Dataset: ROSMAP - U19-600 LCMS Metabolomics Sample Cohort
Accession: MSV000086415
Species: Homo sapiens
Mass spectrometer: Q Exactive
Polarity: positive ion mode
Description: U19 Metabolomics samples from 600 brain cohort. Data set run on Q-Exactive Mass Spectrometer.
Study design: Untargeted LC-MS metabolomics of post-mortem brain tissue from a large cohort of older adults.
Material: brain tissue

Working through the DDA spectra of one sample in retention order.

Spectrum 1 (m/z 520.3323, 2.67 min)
70.066 (100), 86.097 (98), 87.044 (117, C4H7O2+), 89.060 (999, C4H9O2+ (piece *CCOCCO)), 129.102 (52), 133.086 (480, C6H13O3+ (piece *CCOCCOCCO)), 177.112 (185, C8H17O4+ (piece *CCOCCOCCOCCO)), 200.139 (48), 221.138 (55, C10H21O5+ (piece *CCOCCOCCOCCOCCO)), 400.480 (51)
-> Best structure, with high confidence: undecaethylene glycol, OCCOCCOCCOCCOCCOCCOCCOCCOCCOCCOCCO (C22H46O12, [M+NH4]+). Class: Organooxygen compounds. (p = 0.91).
Possible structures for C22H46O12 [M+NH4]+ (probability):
undecaethylene glycol, OCCOCCOCCOCCOCCOCCOCCOCCOCCOCCOCCO (0.91)
other (0.09)

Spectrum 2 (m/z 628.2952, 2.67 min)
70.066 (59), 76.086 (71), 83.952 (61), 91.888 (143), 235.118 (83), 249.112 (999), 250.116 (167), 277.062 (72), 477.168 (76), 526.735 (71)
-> Unassigned.

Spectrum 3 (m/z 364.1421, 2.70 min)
76.022 (170, C2H6NS+), 122.027 (999, C3H8NO2S+), 137.046 (355), 161.096 (190, C11H13O+), 189.091 (158, C12H13O2+), 202.017 (220, C7H8NO4S+), 225.112 (415, C12H17O4+), 229.089 (409, C11H17O3S+), 282.115 (374, C14H20NO3S+ (CH6O4 lost)), 364.142 (240, C15H26NO7S+ precursor)
-> C15H26NO7S+; most likely C15H25NO7S as [M+H]+. No structure assigned. Class: Carboxylic acids and derivatives. (p = 0.96)

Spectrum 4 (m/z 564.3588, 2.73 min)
70.066 (104), 72.081 (43), 86.097 (58), 87.044 (109, C4H7O2+), 89.060 (999, C4H9O2+), 120.081 (88), 133.086 (582, C6H13O3+), 134.089 (52), 167.070 (50, C9H11O3+), 177.112 (157, C8H17O4+)
-> Composition C24H54NO13+; not identified further. Class: Organooxygen compounds. (p = 1.00)

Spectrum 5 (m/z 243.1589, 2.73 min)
59.050 (999, C3H7O+), 71.050 (57, C4H7O+), 74.097 (144), 99.044 (65, C5H7O2+), 107.086 (100, C8H11+), 121.101 (91, C9H13+), 125.096 (59, C8H13O+), 167.106 (63, C10H15O2+ (C3H8O2 lost)), 183.102 (61, C10H15O3+ (C3H8O lost)), 227.127 (72)
-> Composition C13H23O4+; not identified further. (p = 0.96)

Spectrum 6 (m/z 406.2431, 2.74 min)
86.097 (161), 121.101 (560, C9H13+), 122.105 (119), 133.101 (125, C10H13+), 151.112 (128, C10H15O+), 173.132 (119, C13H17+), 191.143 (541, C13H19O+), 209.153 (250, C13H21O2+), 227.164 (999, C13H23O3+), 228.168 (201)
-> C19H36NO8+; most likely C19H32O8 as [M+NH4]+. No structure assigned. (p = 0.94)

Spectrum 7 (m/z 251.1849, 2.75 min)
57.034 (77, C3H5O+), 59.050 (999, C3H7O+), 113.060 (46, C6H9O2+), 117.091 (149, C6H13O2+), 123.081 (44, C8H11O+)
-> C12H27O5+; most likely C12H26O5 as [M+H]+. No structure assigned. Class: Organooxygen compounds. (p = 0.97).
Possible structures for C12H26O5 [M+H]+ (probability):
Tetrapropylene glycol, CC(O)COC(C)COC(C)COC(C)CO (0.48)
CC(O)COCC(C)OC(C)COCC(C)O (0.05)
1-[2-[2-(2-hydroxypropoxy)propoxy]propoxy]propan-2-ol, CC(O)COCC(C)OCC(C)OCC(C)O (0.04)
CC(O)COC(C)COCC(C)OCC(C)O (0.04)
other (0.39)

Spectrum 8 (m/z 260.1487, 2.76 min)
107.086 (121, C8H11+), 125.096 (356, C8H13O+), 143.107 (999, C8H15O2+), 144.110 (102), 179.107 (105, C11H15O2+ (CH7NO3 lost)), 183.101 (100, C10H15O3+ (C2H7NO2 lost)), 207.101 (281, C12H15O3+ (2 H2O + NH3 lost)), 207.138 (118), 225.112 (103, C12H17O4+ (H2O + NH3 lost)), 243.123 (164, C12H19O5+ (NH3 lost))
-> Composition C12H22NO5+; not identified further. (p = 1.00)

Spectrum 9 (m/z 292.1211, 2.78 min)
71.086 (176, C5H11+), 99.081 (282, C6H11O+), 107.086 (260, C8H11+), 122.027 (999, C3H8NO2S+), 135.080 (288, C9H11O+), 153.091 (216, C9H13O2+), 171.101 (385, C9H15O3+), 203.073 (509, C9H15O3S+ (C3H7NO2 lost)), 274.110 (210, C12H20NO4S+ (H2O lost)), 292.121 (167, C12H22NO5S+ precursor)
-> C12H22NO5S+; most likely C12H21NO5S as [M+H]+. No structure assigned. Class: Carboxylic acids and derivatives. (p = 0.99)

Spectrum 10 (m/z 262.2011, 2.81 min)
99.081 (127, C6H11O+), 109.101 (999, C8H13+), 123.081 (212, C8H11O+), 127.112 (786, C8H15O+), 151.112 (341, C10H15O+), 191.143 (198, C13H19O+ (H9NO3 lost)), 209.153 (666, C13H21O2+ (2 H2O + NH3 lost)), 210.157 (119), 227.164 (864, C13H23O3+ (H2O + NH3 lost)), 228.167 (142)
-> C13H28NO4+; most likely C13H24O4 as [M+NH4]+. No structure assigned. (p = 0.99).
Possible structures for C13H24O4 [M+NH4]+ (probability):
CC(=O)CCC(O)C1(C)CCC(C(C)(C)O)O1 (0.11)
other (0.89)

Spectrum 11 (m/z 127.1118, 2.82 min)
67.055 (357, C5H7+ (C3H8O lost)), 69.071 (444, C5H9+ (C3H6O lost)), 71.050 (161, C4H7O+ (C4H8 lost)), 81.070 (153, C6H9+ (C2H6O lost)), 82.066 (138), 84.960 (214), 100.025 (233), 105.003 (123), 109.101 (999, C8H13+ (H2O lost)), 110.105 (103)
-> Composition C8H15O+; not identified further. (p = 1.00).
Possible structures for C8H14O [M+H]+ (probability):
sulcatone, CC(=O)CCC=C(C)C (0.17)
5-Octen-2-one, CCC=CCCC(C)=O (0.05)
5-Methyl-5-hepten-2-one, CC=C(C)CCC(C)=O (0.05)
other (0.73)

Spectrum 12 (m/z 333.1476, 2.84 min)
97.011 (190, C5H5S+), 137.096 (397, C9H13O+), 154.123 (179, C9H16NO+), 169.068 (200, C9H13OS+), 172.133 (203, C9H18NO2+), 212.110 (599, C11H18NOS+), 230.121 (358, C11H20NO2S+), 230.138 (390, C11H20NO4+), 298.110 (213, C14H20NO4S+ (H2O + NH3 lost)), 333.147 (999, C14H25N2O5S+ precursor)
-> C14H25N2O5S+; most likely C14H24N2O5S as [M+H]+. No structure assigned. Class: Carboxylic acids and derivatives. (p = 0.91).
Possible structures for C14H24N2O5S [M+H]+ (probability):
O=C(O)CCCCCCCC1NC(C(=O)NCC(=O)O)CS1 (in silico) (0.17)
other (0.83)

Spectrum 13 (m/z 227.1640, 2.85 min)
71.050 (173, C4H7O+), 99.044 (186, C5H7O2+), 109.101 (999, C8H13+), 123.081 (400, C8H11O+), 125.096 (285, C8H13O+), 127.112 (376, C8H15O+), 133.101 (203, C10H13+ (C3H10O3 lost)), 151.112 (449, C10H15O+ (C3H8O2 lost)), 191.143 (185, C13H19O+ (2 H2O lost)), 209.153 (383, C13H21O2+ (H2O lost))
-> Composition C13H23O3+; not identified further. (p = 1.00)

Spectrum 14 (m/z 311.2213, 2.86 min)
71.050 (164, C4H7O+), 99.044 (236, C5H7O2+), 107.086 (231, C8H11+), 123.080 (220, C8H11O+), 125.096 (999, C8H13O+), 127.112 (427, C8H15O+), 133.101 (180, C10H13+), 151.039 (744, C8H7O3+), 155.107 (196, C9H15O2+), 193.159 (187, C13H21O+)
-> Composition C18H31O4+; not identified further. (p = 0.99)

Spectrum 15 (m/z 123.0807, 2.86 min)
56.966 (266), 70.013 (295), 79.018 (999, C5H3O+ (C3H8 lost)), 81.070 (78, C6H9+ (C2H2O lost)), 82.014 (47), 83.061 (43), 88.024 (325), 95.086 (52, C7H11+ (CO lost)), 100.025 (105), 123.081 (238, C8H11O+ precursor)
-> C8H11O+; most likely C8H10O as [M+H]+. No structure assigned. (p = 0.99)

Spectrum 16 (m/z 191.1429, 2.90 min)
105.070 (65, C8H9+ (C5H10O lost)), 107.086 (147, C8H11+ (C5H8O lost)), 128.019 (184), 133.101 (999, C10H13+ (C3H6O lost)), 134.105 (116), 137.096 (186, C9H13O+ (C4H6 lost)), 147.117 (96, C11H15+ (C2H4O lost)), 149.132 (109, C11H17+ (C2H2O lost)), 173.132 (110, C13H17+ (H2O lost)), 191.143 (80, C13H19O+ precursor)
-> Composition C13H19O+; not identified further. (p = 1.00)

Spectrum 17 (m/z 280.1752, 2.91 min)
83.086 (91, C6H11+), 97.102 (408, C7H13+), 107.086 (106, C8H11+), 125.096 (597, C8H13O+), 171.101 (337, C9H15O3+), 189.112 (516, C9H17O4+ (C3H9NO2 lost)), 227.127 (999, C12H19O4+ (2 H2O + NH3 lost)), 228.131 (171), 245.138 (799, C12H21O5+ (H2O + NH3 lost)), 246.141 (136)
-> C12H26NO6+; most likely C12H22O6 as [M+NH4]+. No structure assigned. (p = 1.00)

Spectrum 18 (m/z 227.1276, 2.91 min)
55.055 (106, C4H7+), 67.055 (141, C5H7+), 79.055 (95, C6H7+), 97.102 (351, C7H13+), 107.086 (117, C8H11+), 109.101 (137, C8H13+), 125.096 (473, C8H13O+), 171.101 (98, C9H15O3+ (C3H4O lost)), 189.112 (210, C9H17O4+ (C3H2 lost)), 227.128 (999, C12H19O4+ precursor)
-> Composition C12H19O4+; not identified further. Possibly formed in the source. (p = 1.00)

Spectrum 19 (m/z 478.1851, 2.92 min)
76.022 (737, C2H6NS+), 153.091 (294, C9H13O2+), 162.022 (648, C5H8NO3S+), 179.048 (520), 203.074 (289, C9H15O3S+), 210.094 (242, C11H16NOS+), 228.105 (395, C11H18NO2S+), 313.121 (258), 331.132 (999, C14H23N2O5S+), 332.135 (226)
-> C19H32N3O9S+; most likely C19H31N3O9S as [M+H]+. No structure assigned. Class: Carboxylic acids and derivatives. (p = 0.97).
Possible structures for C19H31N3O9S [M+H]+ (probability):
CCCCCC(=O)C(CC(=O)O)SCC(NC(=O)CCC(N)C(=O)O)C(=O)NCC(=O)O (in silico) (0.05)
NC(CCC(=O)NC(CSC1CC(=O)OC1CCCCCO)C(=O)NCC(=O)O)C(=O)O (in silico) (0.04)
CCCCCC(=O)CC(SCC(NC(=O)CCC(N)C(=O)O)C(=O)NCC(=O)O)C(=O)O (in silico) (0.03)
other (0.88)

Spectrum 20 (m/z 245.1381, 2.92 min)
55.055 (211, C4H7+), 83.086 (210, C6H11+), 97.102 (756, C7H13+), 107.086 (220, C8H11+), 125.096 (999, C8H13O+), 171.101 (310, C9H15O3+ (C3H6O2 lost)), 189.112 (583, C9H17O4+ (C3H4O lost)), 198.185 (139), 227.127 (345, C12H19O4+ (H2O lost)), 245.138 (620, C12H21O5+ precursor)
-> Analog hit: Azelaic acid | O=C(O)CCCCCCCC(=O)O | [M+H]+ | delta +56.0262 | +C3H4O. So [M+H]+ of C12H20O5. Treat the relationship as a lead only. May be an in-source fragment of 17.

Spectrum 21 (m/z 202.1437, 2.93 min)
71.086 (117), 86.061 (999, C4H8NO+), 87.045 (79, C4H7O2+), 99.081 (78, C6H11O+), 104.071 (144, C4H10NO2+ (C6H10O lost)), 121.101 (108, C9H13+ (CH7NO3 lost)), 128.143 (81), 139.112 (78, C9H15O+ (CH5NO2 lost)), 156.138 (83, C9H18NO+ (CH2O2 lost)), 184.133 (246, C10H18NO2+ (H2O lost))
-> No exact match. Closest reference: Val-C6:0, CCCCCC(=O)NC(C(=O)O)C(C)C ([M+H]+ 216.1594), shifted by -14.0157 (-CH2). That gives C10H19NO3 ([M+H]+). Treat the relationship as a lead only.

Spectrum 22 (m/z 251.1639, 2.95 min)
93.070 (588, C7H9+), 101.060 (999, C5H9O2+), 111.081 (425, C7H11O+), 114.066 (643), 123.081 (346, C8H11O+), 125.096 (372, C8H13O+), 133.101 (589, C10H13+), 169.122 (797, C10H17O2+ (C5H6O lost)), 233.153 (367, C15H21O2+ (H2O lost)), 251.164 (817, C15H23O3+ precursor)
-> Composition C15H23O3+; not identified further. (p = 1.00)

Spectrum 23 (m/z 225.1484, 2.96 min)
71.050 (151, C4H7O+), 90.977 (275), 99.044 (357, C5H7O2+), 107.086 (127, C8H11+), 137.096 (302, C9H13O+ (C4H8O2 lost)), 149.096 (252, C10H13O+ (C3H8O2 lost)), 163.112 (133, C11H15O+ (C2H6O2 lost)), 167.106 (170, C10H15O2+ (C3H6O lost)), 207.138 (999, C13H19O2+ (H2O lost)), 208.142 (205)
-> Composition C13H21O3+; not identified further. (p = 1.00)

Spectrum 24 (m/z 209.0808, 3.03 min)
55.019 (718, C3H3O+), 93.070 (277, C7H9+), 121.065 (427, C8H9O+ (C3H4O3 lost)), 133.101 (343), 145.028 (280, C9H5O2+ (C2H8O2 lost)), 149.060 (999, C9H9O2+ (C2H4O2 lost)), 177.054 (780, C10H9O3+ (CH4O lost)), 179.070 (546, C10H11O3+ (CH2O lost)), 191.070 (378, C11H11O3+ (H2O lost)), 209.081 (666, C11H13O4+ precursor)
-> [M+H]+ of C11H12O4: Sinapaldehyde, COc1cc(C=CC=O)cc(OC)c1O, or an isomer much like it. (p = 0.93).
Possible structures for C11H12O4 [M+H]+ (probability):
Sinapaldehyde, COc1cc(C=CC=O)cc(OC)c1O (0.37)
other (0.63)

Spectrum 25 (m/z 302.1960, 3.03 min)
99.044 (209, C5H7O2+), 127.075 (153, C7H11O2+), 149.096 (138, C10H13O+), 167.107 (261, C10H15O2+), 209.117 (999, C12H17O3+ (C3H11NO2 lost)), 210.121 (157), 231.138 (135, C15H19O2+ (H9NO3 lost)), 249.148 (565, C15H21O3+ (2 H2O + NH3 lost)), 267.159 (947, C15H23O4+ (H2O + NH3 lost)), 268.162 (188)
-> C15H28NO5+; most likely C15H24O5 as [M+NH4]+. No structure assigned. (p = 0.98)

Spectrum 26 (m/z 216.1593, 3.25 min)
80.948 (201), 109.101 (208, C8H13+), 141.091 (267, C8H13O2+ (C3H9NO lost)), 152.143 (229, C10H18N+ (CH2O2 + H2O lost)), 153.127 (190, C10H17O+ (CH5NO2 lost)), 155.107 (280, C9H15O2+ (C2H7NO lost)), 172.133 (270, C9H18NO2+ (C2H4O lost)), 173.117 (347, C9H17O3+ (C2H5N lost)), 176.972 (218), 198.149 (999, C11H20NO2+ (H2O lost))
-> C11H22NO3+; most likely C11H21NO3 as [M+H]+. No structure assigned. (p = 0.79)

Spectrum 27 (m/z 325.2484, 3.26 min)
109.101 (114, C8H13+), 154.122 (999, C9H16NO+), 155.126 (116), 171.149 (668, C9H19N2O+), 172.152 (87), 325.248 (69, C18H33N2O3+ precursor)
-> C18H33N2O3+; most likely C18H32N2O3 as [M+H]+. No structure assigned. (p = 0.83)

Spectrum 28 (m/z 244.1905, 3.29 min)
71.050 (320, C4H7O+), 74.097 (240), 119.086 (519, C9H11+), 133.101 (450, C10H13+), 151.112 (370, C10H15O+ (C3H11NO2 lost)), 169.085 (130), 173.132 (497, C13H17+ (H9NO3 lost)), 191.143 (365, C13H19O+ (2 H2O + NH3 lost)), 209.153 (999, C13H21O2+ (H2O + NH3 lost)), 210.157 (162)
-> Composition C13H26NO3+; not identified further. (p = 1.00)

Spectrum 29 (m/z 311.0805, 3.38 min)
92.050 (190, C6H6N+), 108.045 (385, C6H6NO+), 155.069 (55), 156.011 (680, C6H6NO2S+), 156.077 (790, C6H10N3O2+), 157.015 (45), 157.080 (56), 218.023 (109, C6H8N3O4S+ (C6H7N lost)), 245.103 (200, C12H13N4O2+ (H2O2S lost)), 311.080 (999, C12H15N4O4S+ precursor)
-> [M+H]+, C12H14N4O4S, c1cc(S(=O)(=O)Nc2cc(OC)nc(OC)n2)ccc1N, Sulfadimethoxine [level 2] Ambiguous: Sulfadoxine (COc1ncnc(NS(=O)(=O)c2ccc(N)cc2)c1OC) fits too. Belongs to Benzene and substituted derivatives.

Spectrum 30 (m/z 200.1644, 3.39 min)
67.055 (376, C5H7+), 69.071 (181, C5H9+), 71.050 (216, C4H7O+), 81.070 (999, C6H9+), 85.065 (538, C5H9O+), 95.086 (895, C7H11+), 128.951 (173), 147.117 (504, C11H15+ (2 H2O + NH3 lost)), 165.127 (322, C11H17O+ (H2O + NH3 lost)), 183.138 (153, C11H19O2+ (NH3 lost))
-> Composition C11H22NO2+; not identified further. (p = 0.96)

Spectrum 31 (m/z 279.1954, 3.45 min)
80.948 (213), 81.070 (204, C6H9+), 107.086 (249, C8H11+), 109.065 (999, C7H9O+), 127.112 (279, C8H15O+), 149.023 (244), 155.107 (249, C9H15O2+), 193.122 (167, C12H17O2+ (C5H10O lost)), 193.159 (178, C13H21O+ (C4H6O2 lost)), 219.057 (301)
-> Composition C17H27O3+; not identified further. (p = 0.98)

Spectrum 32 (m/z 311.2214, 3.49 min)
105.070 (511, C8H9+), 107.086 (873, C8H11+), 109.101 (478, C8H13+), 125.096 (802, C8H13O+), 127.112 (760, C8H15O+), 155.107 (549, C9H15O2+), 165.127 (534, C11H17O+), 175.148 (718, C13H19+), 193.159 (999, C13H21O+), 211.169 (805, C13H23O2+)
-> Composition C18H31O4+; not identified further. (p = 1.00)

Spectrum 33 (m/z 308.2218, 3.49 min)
95.086 (41, C7H11+), 99.044 (43, C5H7O2+), 107.086 (37, C8H11+), 109.065 (42, C7H9O+), 123.081 (44, C8H11O+), 125.096 (45, C8H13O+), 155.106 (39, C9H15O2+), 290.211 (204, C18H28NO2+ (H2O lost)), 291.195 (61, C18H27O3+ (NH3 lost)), 308.222 (999, C18H30NO3+ precursor)
-> Composition C18H30NO3+; not identified further. (p = 1.00)

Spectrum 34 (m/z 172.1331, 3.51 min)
67.055 (532, C5H7+), 86.097 (73), 95.086 (85, C7H11+ (C2H7NO2 lost)), 100.112 (571), 109.101 (999, C8H13+ (CH5NO2 lost)), 110.105 (100), 119.086 (75, C9H11+ (2 H2O + NH3 lost)), 128.143 (76), 142.146 (178), 155.107 (192, C9H15O2+ (NH3 lost))
-> Composition C9H18NO2+; not identified further. (p = 1.00)

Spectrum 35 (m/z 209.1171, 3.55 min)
79.055 (140, C6H7+), 81.070 (145, C6H9+), 93.070 (231, C7H9+), 95.086 (252, C7H11+), 105.034 (557, C7H5O+), 107.086 (232, C8H11+), 135.117 (349, C10H15+ (C2H2O3 lost)), 145.101 (247, C11H13+ (CH2O2 + H2O lost)), 149.060 (999, C9H9O2+ (C3H8O lost)), 163.112 (232, C11H15O+ (CH2O2 lost))
-> Composition C12H17O3+; not identified further. (p = 1.00)

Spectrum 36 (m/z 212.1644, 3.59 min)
67.055 (678, C5H7+), 81.070 (999, C6H9+), 93.070 (696, C7H9+), 95.086 (249, C7H11+), 107.086 (354, C8H11+), 121.101 (290, C9H13+ (C3H9NO2 lost)), 135.117 (301, C10H15+ (C2H7NO2 lost)), 149.132 (931, C11H17+ (CH5NO2 lost)), 159.117 (437, C12H15+ (2 H2O + NH3 lost)), 195.138 (355, C12H19O2+ (NH3 lost))
-> Composition C12H22NO2+; not identified further. (p = 1.00)

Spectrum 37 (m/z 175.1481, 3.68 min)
81.070 (138, C6H9+ (C7H10 lost)), 95.086 (149, C7H11+ (C6H8 lost)), 105.070 (151, C8H9+ (C5H10 lost)), 106.992 (336), 119.086 (560, C9H11+ (C4H8 lost)), 125.003 (368), 128.951 (209), 133.101 (670, C10H13+ (C3H6 lost)), 158.003 (161), 175.148 (999, C13H19+ precursor)
-> Composition C13H19+; not identified further. (p = 1.00)

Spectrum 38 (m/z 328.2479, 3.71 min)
95.086 (269, C7H11+), 109.101 (733, C8H13+), 149.060 (341, C9H9O2+), 155.107 (656, C9H15O2+), 172.133 (999, C9H18NO2+), 173.117 (854, C9H17O3+), 209.117 (383), 275.200 (314, C18H27O2+ (2 H2O + NH3 lost)), 292.227 (497, C18H30NO2+ (2 H2O lost)), 293.211 (413, C18H29O3+ (H2O + NH3 lost))
-> Composition C18H34NO4+; not identified further. (p = 1.00)
